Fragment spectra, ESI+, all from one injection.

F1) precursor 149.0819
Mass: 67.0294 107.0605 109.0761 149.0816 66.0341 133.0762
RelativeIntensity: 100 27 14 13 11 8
Ion formula C7H9N4+; adduct and structure open. Elutes at 10.3 min.

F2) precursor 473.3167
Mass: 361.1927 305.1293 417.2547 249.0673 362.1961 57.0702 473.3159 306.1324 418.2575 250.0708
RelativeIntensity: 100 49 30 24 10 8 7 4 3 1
C29H46O3P+; most likely C29H45O3P as [M+H]+. No structure assigned. Likely class: Benzene and substituted derivatives. Elutes at 8.8 min.
Ranked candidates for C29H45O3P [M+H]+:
CC(C)(C)c1ccc(OP(C)(=O)Oc2ccc(C(C)(C)C)cc2C(C)(C)C)c(C(C)(C)C)c1: 0.25
bis(2,4-ditert-butylphenyl) methyl phosphite, COP(Oc1ccc(C(C)(C)C)cc1C(C)(C)C)Oc1ccc(C(C)(C)C)cc1C(C)(C)C: 0.14
Cc1cc(C(C)(C)C)c(OP(O)Oc2ccc(C(C)(C)C)cc2C(C)(C)C)c(C(C)(C)C)c1: 0.11
other: 0.50

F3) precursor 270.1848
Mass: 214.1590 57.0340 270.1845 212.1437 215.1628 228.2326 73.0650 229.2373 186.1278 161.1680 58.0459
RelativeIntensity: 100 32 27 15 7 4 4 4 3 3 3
C18H24NO+; most likely C18H23NO as [M+H]+. No structure assigned. Elutes at 6.7 min.

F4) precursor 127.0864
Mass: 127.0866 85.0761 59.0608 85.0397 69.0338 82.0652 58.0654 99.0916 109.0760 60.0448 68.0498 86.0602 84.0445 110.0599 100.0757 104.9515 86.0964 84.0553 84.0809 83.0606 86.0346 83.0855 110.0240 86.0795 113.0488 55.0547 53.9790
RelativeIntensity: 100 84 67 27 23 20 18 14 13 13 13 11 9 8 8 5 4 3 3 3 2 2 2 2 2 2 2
Fragments: 85.0761 C4H9N2+, 85.0397 C3H5N2O+, 82.0652 C5H8N+, 69.0338 C4H5O+, 59.0608 C2H7N2+, 58.0654 C3H8N+. C6H11N2O+; most likely C6H10N2O as [M+H]+. No structure assigned. Elutes at 9.0 min.
Ranked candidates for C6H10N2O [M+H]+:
2,4-dimethyl-4,5-dihydro-1H-pyrimidin-6-one, CC1=NC(C)CC(=O)N1: 0.45
2-methyl-1,4,5,6-tetrahydro-1,3-diazepin-7-one, CC1=NCCCC(=O)N1: 0.06
other: 0.49

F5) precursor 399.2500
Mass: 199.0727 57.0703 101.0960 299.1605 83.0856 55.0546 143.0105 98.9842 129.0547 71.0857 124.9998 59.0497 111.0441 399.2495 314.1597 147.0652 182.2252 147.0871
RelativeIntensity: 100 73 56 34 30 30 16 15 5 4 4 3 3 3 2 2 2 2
Best structure, with high confidence: Tri(butoxyethyl)phosphate, CCCCOCCOP(=O)(OCCOCCCC)OCCOCCCC (C18H39O7P, [M+H]+). Likely class: Organic phosphoric acids and derivatives. Elutes at 6.4 min.
Ranked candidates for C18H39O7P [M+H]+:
Tri(butoxyethyl)phosphate, CCCCOCCOP(=O)(OCCOCCCC)OCCOCCCC: 0.97
other: 0.03

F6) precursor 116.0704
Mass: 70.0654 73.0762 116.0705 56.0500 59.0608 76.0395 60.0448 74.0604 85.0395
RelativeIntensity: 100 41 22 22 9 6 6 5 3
Main product ions: 70.0654 C4H8N+, 56.0500 C3H6N+. Best structure, with high confidence: Proline, O=C(O)C1CCCN1 (C5H9NO2, [M+H]+). Likely class: Carboxylic acids and derivatives. Elutes at 10.5 min.
Ranked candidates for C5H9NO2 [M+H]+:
Proline, O=C(O)C1CCCN1: 0.92
other: 0.08

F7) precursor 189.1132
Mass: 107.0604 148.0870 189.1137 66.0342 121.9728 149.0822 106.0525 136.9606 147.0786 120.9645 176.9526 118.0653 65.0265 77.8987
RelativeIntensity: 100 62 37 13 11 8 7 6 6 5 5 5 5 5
Ion formula C10H13N4+; adduct and structure open. Elutes at 9.9 min.

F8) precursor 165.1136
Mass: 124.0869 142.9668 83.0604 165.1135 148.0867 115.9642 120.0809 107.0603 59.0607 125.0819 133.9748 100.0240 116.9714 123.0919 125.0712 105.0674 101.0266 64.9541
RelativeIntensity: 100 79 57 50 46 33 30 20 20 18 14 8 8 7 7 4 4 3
Fragments: 124.0869 C6H10N3+, 83.0604 C4H7N2+. Ion formula C8H13N4+; adduct and structure open. Elutes at 7.2 min.

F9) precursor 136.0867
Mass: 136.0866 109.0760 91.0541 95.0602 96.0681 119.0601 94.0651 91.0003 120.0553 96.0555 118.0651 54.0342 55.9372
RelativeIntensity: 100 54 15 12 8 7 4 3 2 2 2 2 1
Ion formula C7H10N3+; adduct and structure open. Elutes at 9.0 min.

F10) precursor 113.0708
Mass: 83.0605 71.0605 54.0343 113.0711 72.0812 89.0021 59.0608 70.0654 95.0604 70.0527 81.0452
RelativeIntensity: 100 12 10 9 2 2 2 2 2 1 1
Ion formula C5H9N2O+; adduct and structure open. Elutes at 10.2 min.
Ranked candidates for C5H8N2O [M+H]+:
2H-pyrimidin-1-ylmethanol, OCN1C=CC=NC1: 0.24
N#CCCN1COC1 (in silico): 0.03
other: 0.73

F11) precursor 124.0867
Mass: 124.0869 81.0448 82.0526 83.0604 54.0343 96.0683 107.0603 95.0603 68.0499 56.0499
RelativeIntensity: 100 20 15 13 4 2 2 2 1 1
Assigned ions: 107.0603 C6H7N2+, 83.0604 C4H7N2+, 81.0448 C4H5N2+, 54.0343 C3H4N+. Ion formula C6H10N3+; adduct and structure open. Elutes at 10.1 min.

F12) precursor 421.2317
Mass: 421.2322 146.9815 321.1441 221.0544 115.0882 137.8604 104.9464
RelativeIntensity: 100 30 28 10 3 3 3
Assigned ions: 321.1441 C12H27NaO6P+, 146.9815 C2H5NaO4P+. C18H39NaO7P+; most likely C18H39O7P as [M+Na]+. No structure assigned. Likely class: Organic phosphoric acids and derivatives. Elutes at 6.4 min.
Ranked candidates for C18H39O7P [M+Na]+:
Tri(butoxyethyl)phosphate, CCCCOCCOP(=O)(OCCOCCCC)OCCOCCCC: 0.17
other: 0.83

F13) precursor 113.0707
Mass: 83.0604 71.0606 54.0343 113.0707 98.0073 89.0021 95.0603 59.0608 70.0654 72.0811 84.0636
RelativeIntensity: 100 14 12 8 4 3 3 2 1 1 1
Fragments: 83.0604 C4H7N2+, 71.0606 C3H7N2+, 54.0343 C3H4N+. Ion formula C5H9N2O+; adduct and structure open. Elutes at 9.7 min.
Ranked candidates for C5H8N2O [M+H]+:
2H-pyrimidin-1-ylmethanol, OCN1C=CC=NC1: 0.24
N#CCCN1COC1 (in silico): 0.03
other: 0.73

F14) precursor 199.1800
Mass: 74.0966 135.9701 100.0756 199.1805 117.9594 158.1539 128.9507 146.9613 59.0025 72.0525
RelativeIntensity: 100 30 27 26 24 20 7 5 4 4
C11H23N2O+; most likely C11H22N2O as [M+H]+. No structure assigned. Likely class: Organic carbonic acids and derivatives. Elutes at 8.7 min.
Ranked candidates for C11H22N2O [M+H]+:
3-cyclohexyl-1,1-diethylurea, CCN(CC)C(=O)NC1CCCCC1: 0.35
other: 0.65

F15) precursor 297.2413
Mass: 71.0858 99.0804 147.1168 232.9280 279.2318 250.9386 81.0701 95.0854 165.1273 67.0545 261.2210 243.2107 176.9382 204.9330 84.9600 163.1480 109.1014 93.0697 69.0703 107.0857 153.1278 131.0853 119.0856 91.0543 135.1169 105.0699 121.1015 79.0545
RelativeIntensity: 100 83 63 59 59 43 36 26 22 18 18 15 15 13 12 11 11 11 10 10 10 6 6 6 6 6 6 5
Ion formula C18H33O3+; adduct and structure open. Elutes at 6.6 min.

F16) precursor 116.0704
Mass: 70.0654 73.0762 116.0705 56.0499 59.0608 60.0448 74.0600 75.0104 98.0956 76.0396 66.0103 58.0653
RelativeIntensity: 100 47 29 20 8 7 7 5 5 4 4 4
Fragment formulas: 70.0654 C4H8N+, 56.0499 C3H6N+. Best structure, with high confidence: Proline, O=C(O)C1CCCN1 (C5H9NO2, [M+H]+). Likely class: Carboxylic acids and derivatives. Elutes at 9.9 min.
Ranked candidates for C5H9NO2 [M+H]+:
Proline, O=C(O)C1CCCN1: 0.92
other: 0.08

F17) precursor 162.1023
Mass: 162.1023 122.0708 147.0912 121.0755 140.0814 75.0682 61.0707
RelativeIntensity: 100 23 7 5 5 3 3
Fragment formulas: 122.0708 C6H8N3+, 121.0755 C7H9N2+. C9H12N3+; most likely C9H11N3 as [M+H]+. No structure assigned. Elutes at 9.5 min.

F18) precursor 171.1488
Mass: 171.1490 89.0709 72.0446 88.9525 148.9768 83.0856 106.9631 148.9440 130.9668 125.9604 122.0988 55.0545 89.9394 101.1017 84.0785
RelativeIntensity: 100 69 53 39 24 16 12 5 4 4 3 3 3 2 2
Assigned ions: 89.0709 C3H9N2O+, 83.0856 C6H11+, 72.0446 C3H6NO+. Ion formula C9H19N2O+; adduct and structure open. Elutes at 7.3 min.
Ranked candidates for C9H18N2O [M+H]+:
3-Cyclohexyl-1,1-dimethylurea, CN(C)C(=O)NC1CCCCC1: 0.37
other: 0.63

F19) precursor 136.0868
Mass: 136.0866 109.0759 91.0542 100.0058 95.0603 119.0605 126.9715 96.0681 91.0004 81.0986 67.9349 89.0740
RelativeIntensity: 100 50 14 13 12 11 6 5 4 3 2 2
Ion formula C7H10N3+; adduct and structure open. Elutes at 8.5 min.

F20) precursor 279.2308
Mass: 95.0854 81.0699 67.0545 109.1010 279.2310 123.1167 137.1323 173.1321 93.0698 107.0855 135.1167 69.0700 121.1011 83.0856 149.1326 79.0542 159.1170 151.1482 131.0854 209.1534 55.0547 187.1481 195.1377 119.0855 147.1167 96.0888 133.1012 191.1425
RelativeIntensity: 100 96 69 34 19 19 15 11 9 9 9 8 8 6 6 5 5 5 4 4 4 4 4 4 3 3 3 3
Ion formula C18H31O2+; adduct and structure open. Likely class: Fatty Acyls. Elutes at 6.2 min.

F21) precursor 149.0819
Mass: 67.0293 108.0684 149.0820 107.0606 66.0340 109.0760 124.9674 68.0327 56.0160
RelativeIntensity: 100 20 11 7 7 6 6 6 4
Ion formula C7H9N4+; adduct and structure open. Elutes at 9.8 min.

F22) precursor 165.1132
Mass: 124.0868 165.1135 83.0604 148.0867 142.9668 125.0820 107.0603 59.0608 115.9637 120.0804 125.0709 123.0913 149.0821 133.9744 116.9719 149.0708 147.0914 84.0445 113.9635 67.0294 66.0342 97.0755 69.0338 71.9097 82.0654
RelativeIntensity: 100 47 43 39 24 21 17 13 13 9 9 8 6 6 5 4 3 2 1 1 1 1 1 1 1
Ion formula C8H13N4+; adduct and structure open. Elutes at 8.6 min.

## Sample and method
Organism: Homo sapiens
Mass spectrometer: Q Exactive
Preparation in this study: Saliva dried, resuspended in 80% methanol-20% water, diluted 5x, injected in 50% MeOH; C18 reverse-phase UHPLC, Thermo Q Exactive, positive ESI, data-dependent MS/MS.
Time: waking
Material: saliva
Extract: 80% methanol
Dataset: SEED - Saliva Dataset
Tags: saliva, human, SEED
